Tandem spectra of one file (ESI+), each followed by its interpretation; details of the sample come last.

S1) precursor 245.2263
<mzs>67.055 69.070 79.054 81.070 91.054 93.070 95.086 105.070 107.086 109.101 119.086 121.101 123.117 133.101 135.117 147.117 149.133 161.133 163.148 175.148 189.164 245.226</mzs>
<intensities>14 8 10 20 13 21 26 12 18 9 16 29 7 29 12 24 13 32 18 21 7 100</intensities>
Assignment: Composition C18H29+; not identified further. tR 7.2 min.
Fragment ions: 245.226 precursor | 189.164 C14H21+ loss of C4H8 | 175.148 C13H19+ loss of C5H10 | 163.148 C12H19+ loss of C6H10 | 161.133 C12H17+ loss of C6H12 | 149.133 C11H17+ loss of C7H12 | 147.117 C11H15+ loss of C7H14 | 135.117 C10H15+ loss of C8H14 | 133.101 C10H13+ loss of C8H16 | 123.117 C9H15+ loss of C9H14 | 121.101 C9H13+ loss of C9H16 | 119.086 C9H11+ loss of C9H18 | 109.101 C8H13+ loss of C10H16 | 107.086 C8H11+ loss of C10H18 | 105.070 C8H9+ loss of C10H20 | 95.086 C7H11+ loss of C11H18 | 93.070 C7H9+ loss of C11H20 | 91.054 C7H7+ loss of C11H22 | 81.070 C6H9+ loss of C12H20 | 79.054 C6H7+ loss of C12H22 | 69.070 C5H9+ loss of C13H20 | 67.055 C5H7+ loss of C13H22

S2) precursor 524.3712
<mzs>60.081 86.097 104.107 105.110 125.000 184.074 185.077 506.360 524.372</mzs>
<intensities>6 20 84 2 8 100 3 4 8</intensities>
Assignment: Lipid: LPC 18:0 (C26H54NO7P, [M+H]+). tR 6.7 min.
Fragment ions: 524.372 precursor | 506.360 C26H53NO6P+ loss of H2O | 184.074 C5H15NO4P+ | 125.000 C2H6O4P+ | 104.107 C5H14NO+ | 86.097 C5H12N+ | 60.081 C3H10N+

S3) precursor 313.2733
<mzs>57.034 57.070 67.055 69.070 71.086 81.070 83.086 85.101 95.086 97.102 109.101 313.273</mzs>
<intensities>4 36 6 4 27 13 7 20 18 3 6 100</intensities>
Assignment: Composition C19H37O3+; not identified further. Likely class: Glycerolipids. tR 6.5 min.
Fragment ions: 313.273 precursor | 109.101 C8H13+ | 97.102 C7H13+ | 95.086 C7H11+ | 85.101 C6H13+ | 83.086 C6H11+ | 81.070 C6H9+ | 71.086 C5H11+ | 69.070 C5H9+ | 67.055 C5H7+ | 57.070 C4H9+ | 57.034 C3H5O+

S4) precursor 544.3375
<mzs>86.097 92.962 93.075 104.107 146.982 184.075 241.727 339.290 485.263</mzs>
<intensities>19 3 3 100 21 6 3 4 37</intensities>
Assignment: Lipid LPC 18:1 (C26H52NO7P, [M+Na]+), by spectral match. Compound class: lysophosphatidylcholine. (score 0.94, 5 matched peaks). tR 6.6 min.
Fragment ions: 485.263 C23H43NaO7P+ loss of C3H9N | 339.290 C21H39O3+ | 146.982 C2H5NaO4P+ | 104.107 C5H14NO+ | 86.097 C5H12N+

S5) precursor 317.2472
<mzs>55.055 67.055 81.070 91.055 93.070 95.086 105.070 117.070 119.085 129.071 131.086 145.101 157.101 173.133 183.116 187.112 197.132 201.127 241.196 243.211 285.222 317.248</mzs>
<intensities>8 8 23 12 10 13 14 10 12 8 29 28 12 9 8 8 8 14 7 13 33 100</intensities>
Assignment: Composition C21H33O2+; not identified further. tR 7.3 min.
Fragment ions: 317.248 precursor | 285.222 C20H29O+ loss of CH4O | 243.211 C18H27+ loss of C3H6O2 | 201.127 C14H17O+ loss of C7H16O | 187.112 C13H15O+ loss of C8H18O | 173.133 C13H17+ loss of C8H16O2 | 157.101 C12H13+ loss of C9H20O2 | 145.101 C11H13+ loss of C10H20O2 | 131.086 C10H11+ loss of C11H22O2 | 129.071 C10H9+ loss of C11H24O2 | 119.085 C9H11+ loss of C12H22O2 | 117.070 C9H9+ | 105.070 C8H9+ | 95.086 C7H11+ | 93.070 C7H9+ | 91.055 C7H7+ | 81.070 C6H9+ | 67.055 C5H7+ | 55.055 C4H7+

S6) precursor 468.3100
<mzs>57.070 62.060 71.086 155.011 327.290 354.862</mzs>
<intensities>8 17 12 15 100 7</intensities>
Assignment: lysophosphatidylethanolamine; LPE 17:0; C22H46NO7P; [M+H]+. tR 6.4 min.
Fragment ions: 327.290 C20H39O3+ loss of C2H8NO4P | 155.011 C3H8O5P+ | 71.086 C5H11+ | 62.060 C2H8NO+ | 57.070 C4H9+

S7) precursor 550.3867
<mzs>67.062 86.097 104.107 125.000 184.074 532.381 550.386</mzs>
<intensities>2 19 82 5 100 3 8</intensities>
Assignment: LPC 20:1, C28H56NO7P, [M+H]+; lysophosphatidylcholine by its class-specific fragments. Double-bond position and branching are not determined. tR 6.9 min.
Fragment ions: 550.386 precursor | 184.074 C5H15NO4P+ | 125.000 C2H6O4P+ | 104.107 C5H14NO+ | 86.097 C5H12N+

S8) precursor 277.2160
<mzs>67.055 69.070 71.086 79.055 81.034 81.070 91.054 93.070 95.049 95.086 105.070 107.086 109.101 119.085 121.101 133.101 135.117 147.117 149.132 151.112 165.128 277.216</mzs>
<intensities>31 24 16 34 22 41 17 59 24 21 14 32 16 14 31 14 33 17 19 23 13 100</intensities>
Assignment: Composition C18H29O2+; not identified further. tR 7.4 min.
Fragment ions: 277.216 precursor | 165.128 C11H17O+ loss of C7H12O | 151.112 C10H15O+ loss of C8H14O | 149.132 C11H17+ loss of C7H12O2 | 147.117 C11H15+ loss of C7H14O2 | 135.117 C10H15+ loss of C8H14O2 | 133.101 C10H13+ loss of C8H16O2 | 121.101 C9H13+ loss of C9H16O2 | 119.085 C9H11+ loss of C9H18O2 | 109.101 C8H13+ loss of C10H16O2 | 107.086 C8H11+ loss of C10H18O2 | 105.070 C8H9+ loss of C10H20O2 | 95.086 C7H11+ loss of C11H18O2 | 95.049 C6H7O+ loss of C12H22O | 93.070 C7H9+ loss of C11H20O2 | 91.054 C7H7+ loss of C11H22O2 | 81.070 C6H9+ loss of C12H20O2 | 81.034 C5H5O+ loss of C13H24O | 79.055 C6H7+ loss of C12H22O2 | 71.086 C5H11+ | 69.070 C5H9+ | 67.055 C5H7+

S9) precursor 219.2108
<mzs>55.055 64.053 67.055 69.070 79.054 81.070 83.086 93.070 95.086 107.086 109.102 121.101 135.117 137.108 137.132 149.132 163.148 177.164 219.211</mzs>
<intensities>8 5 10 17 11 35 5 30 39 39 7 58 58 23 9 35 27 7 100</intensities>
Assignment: Composition C16H27+; not identified further. tR 7.5 min.
Fragment ions: 219.211 precursor | 177.164 C13H21+ loss of C3H6 | 163.148 C12H19+ loss of C4H8 | 149.132 C11H17+ loss of C5H10 | 137.132 C10H17+ loss of C6H10 | 135.117 C10H15+ loss of C6H12 | 121.101 C9H13+ loss of C7H14 | 109.102 C8H13+ loss of C8H14 | 107.086 C8H11+ loss of C8H16 | 95.086 C7H11+ loss of C9H16 | 93.070 C7H9+ loss of C9H18 | 83.086 C6H11+ loss of C10H16 | 81.070 C6H9+ loss of C10H18 | 79.054 C6H7+ loss of C10H20 | 69.070 C5H9+ loss of C11H18 | 67.055 C5H7+ loss of C11H20 | 55.055 C4H7+ loss of C12H20

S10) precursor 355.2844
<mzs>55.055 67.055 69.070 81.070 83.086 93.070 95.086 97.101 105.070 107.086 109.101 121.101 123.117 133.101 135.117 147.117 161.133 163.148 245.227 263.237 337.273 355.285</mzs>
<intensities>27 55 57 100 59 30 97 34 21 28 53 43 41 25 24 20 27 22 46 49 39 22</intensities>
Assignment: C21H39O4+; most likely C21H38O4 as [M+H]+. No structure assigned. Likely class: Fatty Acyls. tR 7.2 min.
Fragment ions: 355.285 precursor | 337.273 C21H37O3+ loss of H2O | 263.237 C18H31O+ loss of C3H8O3 | 245.227 C18H29+ loss of C3H10O4 | 163.148 C12H19+ loss of C9H20O4 | 161.133 C12H17+ loss of C9H22O4 | 147.117 C11H15+ | 135.117 C10H15+ | 133.101 C10H13+ | 123.117 C9H15+ | 121.101 C9H13+ | 109.101 C8H13+ | 107.086 C8H11+ | 105.070 C8H9+ | 97.101 C7H13+ | 95.086 C7H11+ | 93.070 C7H9+ | 83.086 C6H11+ | 81.070 C6H9+ | 69.070 C5H9+ | 67.055 C5H7+ | 55.055 C4H7+

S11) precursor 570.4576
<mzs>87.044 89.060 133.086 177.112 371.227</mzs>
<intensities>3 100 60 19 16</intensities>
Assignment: C29H64NO9+; most likely C29H60O9 as [M+NH4]+. No structure assigned. Likely class: Organooxygen compounds. tR 7.2 min.
Fragment ions: 371.227 C16H35O9+ loss of C13H29N | 177.112 C8H17O4+ | 133.086 C6H13O3+ | 89.060 C4H9O2+
Ranked candidates for C29H60O9 [M+NH4]+: CCCCCCCCCCCC(C)OCCOCCOCCOCCOCCOCCOCCOCCO 0.26 | CCCCCCCCCCCCCOCCOCCOCCOCCOCCOCCOCCOCCO 0.14 | CCCCCCCCCCC(CC)OCCOCCOCCOCCOCCOCCOCCOCCO (in silico) 0.04 | CCCCCCC(CCCCCC)OCCOCCOCCOCCOCCOCCOCCOCCO (in silico) 0.03 | other 0.53

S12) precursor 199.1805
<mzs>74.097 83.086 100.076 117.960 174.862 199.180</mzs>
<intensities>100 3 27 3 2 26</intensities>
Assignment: C11H23N2O+; most likely C11H22N2O as [M+H]+. No structure assigned. Likely class: Organic carbonic acids and derivatives. tR 6.5 min.
Fragment ions: 199.180 precursor | 100.076 C5H10NO+ loss of C6H13N | 74.097 C4H12N+ loss of C7H11NO
Ranked candidates for C11H22N2O [M+H]+: 3-cyclohexyl-1,1-diethylurea, CCN(CC)C(=O)NC1CCCCC1 0.20 | other 0.80

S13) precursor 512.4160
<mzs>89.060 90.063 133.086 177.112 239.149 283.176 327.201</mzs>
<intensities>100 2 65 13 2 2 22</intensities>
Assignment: C26H58NO8+; most likely C26H54O8 as [M+NH4]+. No structure assigned. Likely class: Organooxygen compounds. tR 6.8 min.
Fragment ions: 327.201 C14H31O8+ loss of C12H27N | 177.112 C8H17O4+ | 133.086 C6H13O3+ | 89.060 C4H9O2+
Ranked candidates for C26H54O8 [M+NH4]+: Dodecylheptaglycol, CCCCCCCCCCCCOCCOCCOCCOCCOCCOCCOCCO 0.30 | CCCCCCCCCCC(C)OCCOCCOCCOCCOCCOCCOCCO (in silico) 0.05 | other 0.65

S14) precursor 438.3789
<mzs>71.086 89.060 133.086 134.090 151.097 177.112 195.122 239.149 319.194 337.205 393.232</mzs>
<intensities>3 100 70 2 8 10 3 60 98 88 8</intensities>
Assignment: C23H52NO6+; most likely C23H48O6 as [M+NH4]+. No structure assigned. Likely class: Organooxygen compounds. tR 7.3 min.
Fragment ions: 239.149 C10H23O6+ loss of C13H29N | 151.097 C6H15O4+
Ranked candidates for C23H48O6 [M+NH4]+: 2-[2-[2-[2-(2-tridecoxyethoxy)ethoxy]ethoxy]ethoxy]ethanol, CCCCCCCCCCCCCOCCOCCOCCOCCOCCO 0.14 | CCCCCCCCCCCC(C)OCCOCCOCCOCCOCCO (in silico) 0.09 | CCCCCCCC(CCCCC)OCCOCCOCCOCCOCCO 0.03 | other 0.74

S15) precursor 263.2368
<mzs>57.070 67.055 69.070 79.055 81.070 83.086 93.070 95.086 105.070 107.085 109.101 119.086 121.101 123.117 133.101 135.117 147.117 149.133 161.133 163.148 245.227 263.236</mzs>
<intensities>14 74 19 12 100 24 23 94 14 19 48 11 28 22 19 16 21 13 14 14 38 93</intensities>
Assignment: Composition C18H31O+; not identified further. Likely class: Fatty Acyls. tR 7.2 min.
Fragment ions: 263.236 precursor | 245.227 C18H29+ loss of H2O | 163.148 C12H19+ loss of C6H12O | 161.133 C12H17+ loss of C6H14O | 149.133 C11H17+ loss of C7H14O | 147.117 C11H15+ loss of C7H16O | 135.117 C10H15+ loss of C8H16O | 133.101 C10H13+ loss of C8H18O | 123.117 C9H15+ loss of C9H16O | 121.101 C9H13+ loss of C9H18O | 119.086 C9H11+ loss of C9H20O | 109.101 C8H13+ loss of C10H18O | 107.085 C8H11+ loss of C10H20O | 105.070 C8H9+ loss of C10H22O | 95.086 C7H11+ loss of C11H20O | 93.070 C7H9+ loss of C11H22O | 83.086 C6H11+ loss of C12H20O | 81.070 C6H9+ loss of C12H22O | 79.055 C6H7+ loss of C12H24O | 69.070 C5H9+ loss of C13H22O | 67.055 C5H7+ loss of C13H24O | 57.070 C4H9+

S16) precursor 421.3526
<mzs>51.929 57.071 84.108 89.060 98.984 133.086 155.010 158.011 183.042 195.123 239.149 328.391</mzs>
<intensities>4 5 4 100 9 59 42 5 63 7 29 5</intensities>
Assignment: C23H49O6+; most likely C23H48O6 as [M+H]+. No structure assigned. Likely class: Organooxygen compounds. tR 7.3 min.
Fragment ions: 239.149 C10H23O6+ loss of C13H26 | 195.123 C8H19O5+ | 57.071 C4H9+
Ranked candidates for C23H48O6 [M+H]+: 2-[2-[2-[2-(2-tridecoxyethoxy)ethoxy]ethoxy]ethoxy]ethanol, CCCCCCCCCCCCCOCCOCCOCCOCCOCCO 0.12 | CCCCCCCCCCCC(C)OCCOCCOCCOCCOCCO (in silico) 0.03 | other 0.85

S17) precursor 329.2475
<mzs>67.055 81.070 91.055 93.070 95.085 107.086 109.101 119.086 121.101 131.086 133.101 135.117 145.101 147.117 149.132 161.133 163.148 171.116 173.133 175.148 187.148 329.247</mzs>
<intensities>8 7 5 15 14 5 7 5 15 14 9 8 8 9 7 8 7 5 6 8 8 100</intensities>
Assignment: Composition C22H33O2+; not identified further. Likely class: Fatty Acyls. tR 7.6 min.
Fragment ions: 329.247 precursor | 187.148 C14H19+ loss of C8H14O2 | 175.148 C13H19+ loss of C9H14O2 | 173.133 C13H17+ loss of C9H16O2 | 171.116 C13H15+ loss of C9H18O2 | 163.148 C12H19+ loss of C10H14O2 | 161.133 C12H17+ loss of C10H16O2 | 149.132 C11H17+ loss of C11H16O2 | 147.117 C11H15+ loss of C11H18O2 | 145.101 C11H13+ loss of C11H20O2 | 135.117 C10H15+ loss of C12H18O2 | 133.101 C10H13+ loss of C12H20O2 | 131.086 C10H11+ loss of C12H22O2 | 121.101 C9H13+ | 119.086 C9H11+ | 109.101 C8H13+ | 107.086 C8H11+ | 95.085 C7H11+ | 93.070 C7H9+ | 91.055 C7H7+ | 81.070 C6H9+ | 67.055 C5H7+

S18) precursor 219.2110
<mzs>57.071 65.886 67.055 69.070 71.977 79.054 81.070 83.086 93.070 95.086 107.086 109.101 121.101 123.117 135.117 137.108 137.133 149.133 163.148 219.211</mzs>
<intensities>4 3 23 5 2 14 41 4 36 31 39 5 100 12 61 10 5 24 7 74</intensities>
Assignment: Composition C16H27+; not identified further. tR 7.0 min.
Fragment ions: 219.211 precursor | 163.148 C12H19+ loss of C4H8 | 149.133 C11H17+ loss of C5H10 | 137.133 C10H17+ loss of C6H10 | 135.117 C10H15+ loss of C6H12 | 123.117 C9H15+ loss of C7H12 | 121.101 C9H13+ loss of C7H14 | 109.101 C8H13+ loss of C8H14 | 107.086 C8H11+ loss of C8H16 | 95.086 C7H11+ loss of C9H16 | 93.070 C7H9+ loss of C9H18 | 83.086 C6H11+ loss of C10H16 | 81.070 C6H9+ loss of C10H18 | 79.054 C6H7+ loss of C10H20 | 69.070 C5H9+ loss of C11H18 | 67.055 C5H7+ loss of C11H20

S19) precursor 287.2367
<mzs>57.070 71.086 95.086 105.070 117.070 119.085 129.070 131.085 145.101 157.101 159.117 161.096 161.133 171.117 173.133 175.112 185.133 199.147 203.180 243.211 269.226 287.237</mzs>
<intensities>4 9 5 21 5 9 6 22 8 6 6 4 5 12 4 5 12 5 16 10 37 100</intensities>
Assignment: Composition C20H31O+; not identified further. tR 7.2 min.
Fragment ions: 287.237 precursor | 269.226 C20H29+ loss of H2O | 243.211 C18H27+ loss of C2H4O | 203.180 C15H23+ loss of C5H8O | 199.147 C15H19+ loss of C5H12O | 185.133 C14H17+ loss of C6H14O | 175.112 C12H15O+ loss of C8H16 | 173.133 C13H17+ loss of C7H14O | 171.117 C13H15+ loss of C7H16O | 161.133 C12H17+ loss of C8H14O | 161.096 C11H13O+ loss of C9H18 | 159.117 C12H15+ loss of C8H16O | 157.101 C12H13+ loss of C8H18O | 145.101 C11H13+ loss of C9H18O | 131.085 C10H11+ loss of C10H20O | 129.070 C10H9+ loss of C10H22O | 119.085 C9H11+ loss of C11H20O | 117.070 C9H9+ loss of C11H22O | 105.070 C8H9+ loss of C12H22O | 95.086 C7H11+ loss of C13H20O | 71.086 C5H11+ | 57.070 C4H9+

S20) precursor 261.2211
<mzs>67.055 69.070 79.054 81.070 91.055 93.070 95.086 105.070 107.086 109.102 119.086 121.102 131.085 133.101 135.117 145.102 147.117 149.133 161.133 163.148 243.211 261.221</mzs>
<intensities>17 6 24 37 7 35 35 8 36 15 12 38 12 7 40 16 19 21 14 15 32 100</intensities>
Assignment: Composition C18H29O+; not identified further. tR 6.8 min.
Fragment ions: 261.221 precursor | 243.211 C18H27+ loss of H2O | 163.148 C12H19+ loss of C6H10O | 161.133 C12H17+ loss of C6H12O | 149.133 C11H17+ loss of C7H12O | 147.117 C11H15+ loss of C7H14O | 145.102 C11H13+ loss of C7H16O | 135.117 C10H15+ loss of C8H14O | 133.101 C10H13+ loss of C8H16O | 131.085 C10H11+ loss of C8H18O | 121.102 C9H13+ loss of C9H16O | 119.086 C9H11+ loss of C9H18O | 109.102 C8H13+ loss of C10H16O | 107.086 C8H11+ loss of C10H18O | 105.070 C8H9+ loss of C10H20O | 95.086 C7H11+ loss of C11H18O | 93.070 C7H9+ loss of C11H20O | 91.055 C7H7+ loss of C11H22O | 81.070 C6H9+ loss of C12H20O | 79.054 C6H7+ loss of C12H22O | 69.070 C5H9+ loss of C13H20O | 67.055 C5H7+ loss of C13H22O

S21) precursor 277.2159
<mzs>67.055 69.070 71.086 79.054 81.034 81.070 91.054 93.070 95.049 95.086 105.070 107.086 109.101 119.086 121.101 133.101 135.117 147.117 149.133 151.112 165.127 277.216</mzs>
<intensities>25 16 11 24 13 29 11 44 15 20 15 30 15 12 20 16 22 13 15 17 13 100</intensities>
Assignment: Composition C18H29O2+; not identified further. tR 6.4 min.
Fragment ions: 277.216 precursor | 165.127 C11H17O+ loss of C7H12O | 151.112 C10H15O+ loss of C8H14O | 149.133 C11H17+ loss of C7H12O2 | 147.117 C11H15+ loss of C7H14O2 | 135.117 C10H15+ loss of C8H14O2 | 133.101 C10H13+ loss of C8H16O2 | 121.101 C9H13+ loss of C9H16O2 | 119.086 C9H11+ loss of C9H18O2 | 109.101 C8H13+ loss of C10H16O2 | 107.086 C8H11+ loss of C10H18O2 | 105.070 C8H9+ loss of C10H20O2 | 95.086 C7H11+ loss of C11H18O2 | 95.049 C6H7O+ loss of C12H22O | 93.070 C7H9+ loss of C11H20O2 | 91.054 C7H7+ loss of C11H22O2 | 81.070 C6H9+ loss of C12H20O2 | 81.034 C5H5O+ loss of C13H24O | 79.054 C6H7+ loss of C12H22O2 | 71.086 C5H11+ | 69.070 C5H9+ | 67.055 C5H7+

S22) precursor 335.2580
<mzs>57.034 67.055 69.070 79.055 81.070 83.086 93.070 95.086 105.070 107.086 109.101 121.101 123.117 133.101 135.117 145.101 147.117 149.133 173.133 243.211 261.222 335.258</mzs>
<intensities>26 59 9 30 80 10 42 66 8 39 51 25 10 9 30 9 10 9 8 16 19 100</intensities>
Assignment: Composition C21H35O3+; not identified further. tR 6.8 min.
Fragment ions: 335.258 precursor | 261.222 C18H29O+ loss of C3H6O2 | 243.211 C18H27+ loss of C3H8O3 | 173.133 C13H17+ loss of C8H18O3 | 149.133 C11H17+ loss of C10H18O3 | 147.117 C11H15+ loss of C10H20O3 | 145.101 C11H13+ loss of C10H22O3 | 135.117 C10H15+ | 133.101 C10H13+ | 123.117 C9H15+ | 121.101 C9H13+ | 109.101 C8H13+ | 107.086 C8H11+ | 105.070 C8H9+ | 95.086 C7H11+ | 93.070 C7H9+ | 83.086 C6H11+ | 81.070 C6H9+ | 79.055 C6H7+ | 69.070 C5H9+ | 67.055 C5H7+ | 57.034 C3H5O+

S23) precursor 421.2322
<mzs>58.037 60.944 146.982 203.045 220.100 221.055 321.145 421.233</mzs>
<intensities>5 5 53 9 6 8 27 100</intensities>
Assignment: C18H39NaO7P+; most likely C18H39O7P as [M+Na]+. No structure assigned. Likely class: Organic phosphoric acids and derivatives. tR 6.4 min.
Fragment ions: 421.233 precursor | 321.145 C12H27NaO6P+ loss of C6H12O | 221.055 C6H15NaO5P+ | 203.045 C6H13NaO4P+ | 146.982 C2H5NaO4P+
Ranked candidates for C18H39O7P [M+Na]+: Tri(butoxyethyl)phosphate, CCCCOCCOP(=O)(OCCOCCCC)OCCOCCCC 0.17 | other 0.83

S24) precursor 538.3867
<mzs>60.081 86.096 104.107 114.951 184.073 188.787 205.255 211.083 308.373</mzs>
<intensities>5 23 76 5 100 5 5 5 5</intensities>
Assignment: lysophosphatidylcholine; LPC 19:0; C27H56NO7P; [M+H]+. Branching and the place of the chain on the backbone are not determined. tR 7.1 min.
Fragment ions: 184.073 C5H15NO4P+ | 104.107 C5H14NO+ | 86.096 C5H12N+ | 60.081 C3H10N+

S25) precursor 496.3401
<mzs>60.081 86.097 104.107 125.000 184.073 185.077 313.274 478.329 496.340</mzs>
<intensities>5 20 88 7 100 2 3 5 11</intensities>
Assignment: LPC 16:0, C24H50NO7P, [M+H]+; lysophosphatidylcholine by its class-specific fragments. Branching and the place of the chain on the backbone are not determined. tR 6.5 min.
Fragment ions: 496.340 precursor | 478.329 C24H49NO6P+ loss of H2O | 184.073 C5H15NO4P+ | 125.000 C2H6O4P+ | 104.107 C5H14NO+ | 86.097 C5H12N+ | 60.081 C3H10N+

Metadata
Sample origin: Mus musculus
Acquired on: Q Exactive
Preparation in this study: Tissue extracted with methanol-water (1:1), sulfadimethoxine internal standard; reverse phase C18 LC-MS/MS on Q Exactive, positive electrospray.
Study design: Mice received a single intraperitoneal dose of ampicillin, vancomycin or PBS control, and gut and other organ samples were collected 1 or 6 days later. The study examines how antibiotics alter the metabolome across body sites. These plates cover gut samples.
Material: duodenum
Method: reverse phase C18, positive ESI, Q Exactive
Extract: methanol-water (1:1)
Study: ABX 3D Mouse Plates 1-16
